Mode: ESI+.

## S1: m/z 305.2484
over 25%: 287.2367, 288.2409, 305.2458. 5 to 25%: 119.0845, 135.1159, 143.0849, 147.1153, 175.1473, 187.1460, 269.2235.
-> Ion formula C20H33O2+; adduct and structure open. RT 601 s.
Annotated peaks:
305.2458: precursor
287.2367: C20H31O+ (loss of H2O)
269.2235: C20H29+ (loss of 2 H2O)
187.1460: C14H19+
175.1473: C13H19+
147.1153: C11H15+
143.0849: C11H11+
135.1159: C10H15+
119.0845: C9H11+
Chance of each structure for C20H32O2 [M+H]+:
mestanolone, CC12CCC(=O)CC1CCC1C2CCC2(C)C1CCC2(C)O (0.10)
something else (0.90)

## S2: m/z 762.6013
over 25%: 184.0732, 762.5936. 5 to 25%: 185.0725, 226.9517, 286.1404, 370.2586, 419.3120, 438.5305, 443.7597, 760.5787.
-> phosphatidylcholine; PC 34:0; C42H84NO8P; [M+H]+. RT 742 s.
Annotated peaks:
762.5936: precursor
419.3120: C26H43O4+
370.2586: C20H36NO5+

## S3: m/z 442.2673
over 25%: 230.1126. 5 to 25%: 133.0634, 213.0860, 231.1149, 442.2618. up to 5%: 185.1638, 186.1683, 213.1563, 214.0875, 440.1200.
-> C20H36N5O6+; most likely C20H35N5O6 as [M+H]+. No structure assigned. RT 68 s.
Annotated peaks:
442.2618: precursor
230.1126: C9H16N3O4+
213.0860: C9H13N2O4+
185.1638: C10H21N2O+
133.0634: C9H9O+
Chance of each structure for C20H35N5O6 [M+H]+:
CCC(C)C(N)C(=O)NC(C(=O)N1CCCC1C(=O)NC(CC(N)=O)C(=O)O)C(C)C (in silico) (0.10)
CC(C)CC(N)C(=O)NC(C(=O)N1CCCC1C(=O)NC(CC(N)=O)C(=O)O)C(C)C (in silico) (0.07)
something else (0.83)

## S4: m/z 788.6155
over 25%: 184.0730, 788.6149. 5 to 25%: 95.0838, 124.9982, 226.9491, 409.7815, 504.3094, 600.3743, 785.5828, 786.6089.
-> Level 3: PC 36:1 | C44H86NO8P | [M+H]+. RT 753 s.
Annotated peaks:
788.6149: precursor
504.3094: C25H47NO7P+
184.0730: C5H15NO4P+
124.9982: C2H6O4P+
95.0838: C7H11+

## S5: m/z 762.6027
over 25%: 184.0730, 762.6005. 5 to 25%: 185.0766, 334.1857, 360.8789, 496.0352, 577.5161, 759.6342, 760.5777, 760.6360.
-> PC 34:0, C42H84NO8P, [M+H]+; phosphatidylcholine by its class-specific fragments. Only the total of carbons and double bonds is known. RT 720 s.
Annotated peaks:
762.6005: precursor
577.5161: C37H69O4+
184.0730: C5H15NO4P+

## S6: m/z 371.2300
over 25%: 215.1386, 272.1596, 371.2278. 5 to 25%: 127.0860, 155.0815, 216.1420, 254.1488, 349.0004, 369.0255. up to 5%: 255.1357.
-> C17H31N4O5+; most likely C17H30N4O5 as [M+H]+. No structure assigned. Class: Polypeptides. RT 137 s.
Annotated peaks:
371.2278: precursor
272.1596: C12H22N3O4+ (loss of C5H9NO)
254.1488: C12H20N3O3+
215.1386: C10H19N2O3+
155.0815: C7H11N2O2+
127.0860: C6H11N2O+
Chance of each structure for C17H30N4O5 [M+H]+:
CC(C)C(N)C(=O)NCC(=O)N1CCCC1C(=O)NC(C(=O)O)C(C)C (in silico) (0.22)
something else (0.78)

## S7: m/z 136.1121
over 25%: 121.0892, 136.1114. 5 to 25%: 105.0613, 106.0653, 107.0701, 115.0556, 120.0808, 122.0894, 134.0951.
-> Ion formula C9H14N+; adduct and structure open. Class: Pyridines and derivatives. RT 720 s.
Annotated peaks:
136.1114: precursor
120.0808: C8H10N+ (loss of CH4)
106.0653: C7H8N+ (loss of C2H6)

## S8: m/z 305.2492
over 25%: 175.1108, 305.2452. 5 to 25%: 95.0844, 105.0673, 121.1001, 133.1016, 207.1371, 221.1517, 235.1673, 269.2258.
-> Ion formula C20H33O2+; adduct and structure open. RT 706 s.
Annotated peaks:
305.2452: precursor
269.2258: C20H29+ (loss of 2 H2O)
235.1673: C15H23O2+ (loss of C5H10)
221.1517: C14H21O2+ (loss of C6H12)
207.1371: C13H19O2+ (loss of C7H14)
175.1108: C12H15O+
133.1016: C10H13+
121.1001: C9H13+
95.0844: C7H11+

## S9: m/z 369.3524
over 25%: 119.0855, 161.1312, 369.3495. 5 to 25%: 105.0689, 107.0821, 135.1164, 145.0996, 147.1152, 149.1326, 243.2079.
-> Ion formula C27H45+; adduct and structure open. Class: Steroids and steroid derivatives. RT 712 s.
Annotated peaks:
369.3495: precursor
243.2079: C18H27+
161.1312: C12H17+
149.1326: C11H17+
147.1152: C11H15+
145.0996: C11H13+
135.1164: C10H15+
119.0855: C9H11+
105.0689: C8H9+

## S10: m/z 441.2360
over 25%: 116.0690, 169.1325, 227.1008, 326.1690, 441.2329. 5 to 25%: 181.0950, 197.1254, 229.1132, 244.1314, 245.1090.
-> C20H33N4O7+; most likely C20H32N4O7 as [M+H]+. No structure assigned. Class: Polypeptides. RT 82 s.
Annotated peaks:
441.2329: precursor
326.1690: C15H24N3O5+
245.1090: C5H17N4O7+
229.1132: C5H17N4O6+
197.1254: C5H17N4O4+
181.0950: C9H13N2O2+
169.1325: C9H17N2O+
Chance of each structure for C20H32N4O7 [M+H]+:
CC(C)C(NC(=O)C1CCCN1)C(=O)NC(CCC(=O)O)C(=O)N1CCCC1C(=O)O (in silico) (0.22)
something else (0.78)

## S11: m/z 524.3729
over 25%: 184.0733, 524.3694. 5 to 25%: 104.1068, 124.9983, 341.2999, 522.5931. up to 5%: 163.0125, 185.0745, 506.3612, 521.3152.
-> Level 3: LPC 18:0 | C26H54NO7P | [M+H]+. RT 607 s.
Annotated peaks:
524.3694: precursor
506.3612: C26H53NO6P+ (loss of H2O)
124.9983: C2H6O4P+
104.1068: C5H14NO+

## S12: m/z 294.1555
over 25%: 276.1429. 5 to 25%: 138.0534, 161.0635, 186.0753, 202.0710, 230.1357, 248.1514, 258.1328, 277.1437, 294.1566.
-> C12H24NO7+; most likely C12H23NO7 as [M+H]+. No structure assigned. RT 30 s.
Annotated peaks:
294.1566: precursor
276.1429: C12H22NO6+ (loss of H2O)
258.1328: C12H20NO5+ (loss of 2 H2O)
248.1514: C11H22NO5+ (loss of CH2O2)
230.1357: C11H20NO4+ (loss of CH2O2 + H2O)
138.0534: C7H8NO2+

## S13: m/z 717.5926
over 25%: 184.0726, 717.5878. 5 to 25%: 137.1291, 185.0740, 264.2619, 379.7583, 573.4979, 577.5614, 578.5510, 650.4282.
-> Lipid: SM 35:1;O2 (C40H81N2O6P, [M+H]+). RT 725 s.
Annotated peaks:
717.5878: precursor
578.5510: C37H72NO3+
573.4979: C34H70O4P+
184.0726: C5H15NO4P+

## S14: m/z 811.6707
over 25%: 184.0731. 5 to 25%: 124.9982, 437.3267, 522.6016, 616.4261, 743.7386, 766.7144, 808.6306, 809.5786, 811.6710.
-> [M+H]+ of SM 42:3;O2, C47H91N2O6P (rule-based lipid annotation). RT 715 s.
Annotated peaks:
811.6710: precursor
522.6016: C36H76N+

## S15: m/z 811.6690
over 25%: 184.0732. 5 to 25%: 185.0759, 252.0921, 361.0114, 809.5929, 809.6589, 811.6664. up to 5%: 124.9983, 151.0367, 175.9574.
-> SM 42:3;O2, C47H91N2O6P, [M+H]+; sphingomyelin by its class-specific fragments. RT 732 s.

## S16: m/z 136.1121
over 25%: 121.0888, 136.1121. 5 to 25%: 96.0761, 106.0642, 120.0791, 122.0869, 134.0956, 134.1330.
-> Ion formula C9H14N+; adduct and structure open. Class: Pyridines and derivatives. RT 751 s.
Annotated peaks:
136.1121: precursor
120.0791: C8H10N+ (loss of CH4)
106.0642: C7H8N+ (loss of C2H6)

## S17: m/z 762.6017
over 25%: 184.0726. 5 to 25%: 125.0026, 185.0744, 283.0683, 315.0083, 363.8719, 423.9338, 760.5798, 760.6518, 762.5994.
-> PC 34:0, C42H84NO8P, [M+H]+; phosphatidylcholine by its class-specific fragments. RT 738 s.
Annotated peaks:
762.5994: precursor
184.0726: C5H15NO4P+

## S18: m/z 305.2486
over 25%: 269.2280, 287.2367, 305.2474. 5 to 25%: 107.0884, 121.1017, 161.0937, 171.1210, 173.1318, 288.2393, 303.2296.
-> Ion formula C20H33O2+; adduct and structure open. RT 603 s.
Annotated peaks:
305.2474: precursor
287.2367: C20H31O+ (loss of H2O)
269.2280: C20H29+ (loss of 2 H2O)
173.1318: C13H17+
121.1017: C9H13+

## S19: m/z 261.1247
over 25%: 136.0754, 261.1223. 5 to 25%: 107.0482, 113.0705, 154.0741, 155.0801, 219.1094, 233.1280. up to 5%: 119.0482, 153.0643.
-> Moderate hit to cyclo(tyrosyl-prolyl), O=C1C(Cc2ccc(O)cc2)N=C(O)C2CCCN12; C14H16N2O3 as [M+H]+. The formula is firmer than the structure. Belongs to Carboxylic acids and derivatives. RT 122 s.
Annotated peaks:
261.1223: precursor
233.1280: C13H17N2O2+ (loss of CO)
155.0801: C7H11N2O2+
153.0643: C7H9N2O2+
136.0754: C8H10NO+
119.0482: C8H7O+
113.0705: C5H9N2O+
107.0482: C7H7O+

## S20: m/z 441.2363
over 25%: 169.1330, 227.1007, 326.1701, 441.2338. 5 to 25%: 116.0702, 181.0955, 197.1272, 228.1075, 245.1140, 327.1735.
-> C20H33N4O7+; most likely C20H32N4O7 as [M+H]+. No structure assigned. RT 88 s.
Annotated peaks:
441.2338: precursor
326.1701: C15H24N3O5+
228.1075: C7H18NO7+
197.1272: C10H17N2O2+
181.0955: C9H13N2O2+
169.1330: C9H17N2O+
116.0702: C5H10NO2+
Chance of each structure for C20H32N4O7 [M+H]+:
CC(C)C(NC(=O)C1CCCN1)C(=O)NC(CCC(=O)O)C(=O)N1CCCC1C(=O)O (in silico) (0.15)
something else (0.85)

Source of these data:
Organism: Streptococcus vestibularis
MS platform: maXis
Preparation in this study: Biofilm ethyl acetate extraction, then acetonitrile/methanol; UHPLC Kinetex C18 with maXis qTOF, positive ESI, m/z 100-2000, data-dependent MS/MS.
This injection: material: biofilm extract
Dataset: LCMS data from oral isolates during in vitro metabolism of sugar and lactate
